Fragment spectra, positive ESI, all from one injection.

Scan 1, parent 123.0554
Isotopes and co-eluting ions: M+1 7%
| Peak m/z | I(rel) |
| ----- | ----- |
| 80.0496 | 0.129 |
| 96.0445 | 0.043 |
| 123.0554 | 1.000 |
C6H6N2O, seen as [M+H]+; assigned to Nicotinamide, NC(=O)c1cccnc1. Estimated probability 0.93. Observed at 10.9 min. Energy setting: 30.
Annotated peaks: 80.0496 = C5H6N+; 96.0445 = C5H6NO+; 123.0554 = precursor
Ranked candidates for C6H6N2O [M+H]+: Nicotinamide, NC(=O)c1cccnc1: 0.93; Isonicotinamide, NC(=O)c1ccncc1: 0.04; other: 0.03

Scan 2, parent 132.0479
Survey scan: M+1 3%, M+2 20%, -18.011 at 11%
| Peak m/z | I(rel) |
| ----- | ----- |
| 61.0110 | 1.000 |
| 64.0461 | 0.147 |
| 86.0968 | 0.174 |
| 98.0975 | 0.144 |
The ion is C5H10NOS+. Estimated probability 0.97. Observed at 10.9 min. Energy setting: 30.
Annotated peaks: 61.0110 = C2H5S+

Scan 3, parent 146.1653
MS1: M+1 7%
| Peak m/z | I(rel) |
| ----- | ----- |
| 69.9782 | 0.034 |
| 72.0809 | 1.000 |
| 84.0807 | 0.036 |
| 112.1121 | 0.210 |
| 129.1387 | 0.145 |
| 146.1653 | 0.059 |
The ion is C7H20N3+. Class: Organonitrogen compounds. Estimated probability 1.00. Observed at 10.9 min. Energy setting: 30.
Annotated peaks: 72.0809 = C4H10N+; 129.1387 = C7H17N2+; 146.1653 = precursor

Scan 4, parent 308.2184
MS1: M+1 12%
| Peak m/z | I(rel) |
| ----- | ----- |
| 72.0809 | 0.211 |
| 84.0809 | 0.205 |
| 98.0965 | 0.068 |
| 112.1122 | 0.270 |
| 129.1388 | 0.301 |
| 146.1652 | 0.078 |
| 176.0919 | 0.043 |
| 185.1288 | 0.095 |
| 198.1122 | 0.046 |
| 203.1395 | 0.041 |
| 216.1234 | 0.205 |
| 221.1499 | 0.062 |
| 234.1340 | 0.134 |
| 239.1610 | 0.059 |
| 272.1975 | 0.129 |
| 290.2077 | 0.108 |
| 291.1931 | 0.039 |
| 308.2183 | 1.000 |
C13H30N3O5+; most likely C13H29N3O5 as [M+H]+. No structure assigned. Class: Organooxygen compounds. Estimated probability 0.95. Observed at 10.9 min. Energy setting: 30.
Annotated peaks: 72.0809 = C4H10N+; 84.0809 = C5H10N+; 98.0965 = C6H12N+; 112.1122 = C7H14N+; 129.1388 = C7H17N2+; 146.1652 = C7H20N3+; 176.0919 = C7H14NO4+; 198.1122 = C10H16NO3+; 203.1395 = C9H19N2O3+; 216.1234 = C10H18NO4+; 221.1499 = C9H21N2O4+; 234.1340 = C10H20NO5+; 239.1610 = C9H23N2O5+; 272.1975 = C13H26N3O3+; 290.2077 = C13H28N3O4+; 308.2183 = precursor

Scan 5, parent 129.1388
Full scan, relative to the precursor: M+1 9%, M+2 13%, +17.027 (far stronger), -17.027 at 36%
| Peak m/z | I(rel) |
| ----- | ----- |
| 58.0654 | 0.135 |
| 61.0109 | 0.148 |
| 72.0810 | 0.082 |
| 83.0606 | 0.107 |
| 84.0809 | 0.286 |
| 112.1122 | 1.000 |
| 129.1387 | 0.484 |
The ion is C7H17N2+. Class: Organonitrogen compounds. Possibly formed in the source. Estimated probability 1.00. Observed at 10.9 min. Energy setting: 30.
Annotated peaks: 58.0654 = C3H8N+; 72.0810 = C4H10N+; 84.0809 = C5H10N+; 112.1122 = C7H14N+; 129.1387 = precursor

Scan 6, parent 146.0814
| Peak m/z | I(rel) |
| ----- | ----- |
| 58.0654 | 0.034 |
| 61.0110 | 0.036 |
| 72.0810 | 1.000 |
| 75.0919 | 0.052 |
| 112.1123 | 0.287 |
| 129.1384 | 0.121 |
C6H12NO3+; most likely C6H11NO3 as [M+H]+. No structure assigned. Class: Carboxylic acids and derivatives. Estimated probability 0.97. Observed at 10.9 min. Energy setting: 30.
Annotated peaks: 72.0810 = C4H10N+

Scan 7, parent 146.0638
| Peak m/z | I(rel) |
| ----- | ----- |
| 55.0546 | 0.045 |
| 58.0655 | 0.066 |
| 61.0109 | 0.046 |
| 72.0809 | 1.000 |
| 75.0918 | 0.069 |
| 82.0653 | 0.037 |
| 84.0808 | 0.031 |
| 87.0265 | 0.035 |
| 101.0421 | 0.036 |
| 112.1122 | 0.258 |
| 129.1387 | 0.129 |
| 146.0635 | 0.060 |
C6H12NOS+; most likely C6H11NOS as [M+H]+. No structure assigned. Estimated probability 0.91. Observed at 10.9 min. Energy setting: 30.
Annotated peaks: 55.0546 = C4H7+; 58.0655 = C3H8N+; 61.0109 = C2H5S+; 72.0809 = C4H10N+; 146.0635 = precursor
Ranked candidates for C6H11NOS [M+H]+: 2-propan-2-yl-1,3-thiazolidin-4-one, CC(C)C1NC(=O)CS1: 0.12; 6,6-dimethylthiomorpholin-3-one, CC1(C)CNC(=O)CS1: 0.05; 2-propyl-1,3-thiazolidin-4-one, CCCC1NC(=O)CS1: 0.04; other: 0.79

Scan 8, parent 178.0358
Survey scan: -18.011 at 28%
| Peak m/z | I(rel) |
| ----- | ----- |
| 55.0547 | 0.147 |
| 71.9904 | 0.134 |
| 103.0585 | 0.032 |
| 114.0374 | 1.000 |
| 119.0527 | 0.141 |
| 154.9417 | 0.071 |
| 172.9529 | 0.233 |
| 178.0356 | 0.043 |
sulforaphane, C[S+]([O-])CCCCN=C=S or a close isomer (C6H11NOS2, [M+H]+). Class: Sulfoxides. Estimated probability 0.94. Observed at 10.9 min. Energy setting: 30.
Annotated peaks: 55.0547 = C4H7+; 71.9904 = C2H2NS+; 114.0374 = C5H8NS+; 119.0527 = C5H11OS+; 178.0356 = precursor
Ranked candidates for C6H11NOS2 [M+H]+: sulforaphane, C[S+]([O-])CCCCN=C=S: 0.46; other: 0.54

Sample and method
Organism or sample type: Arabidopsis thaliana
Instrument: Thermo Q Exactive HF hybrid Orbitrap
Method: HILIC amide, positive mode
Material: plant tissue
Project: Arabidopsis Nit1 knockout metabolomics
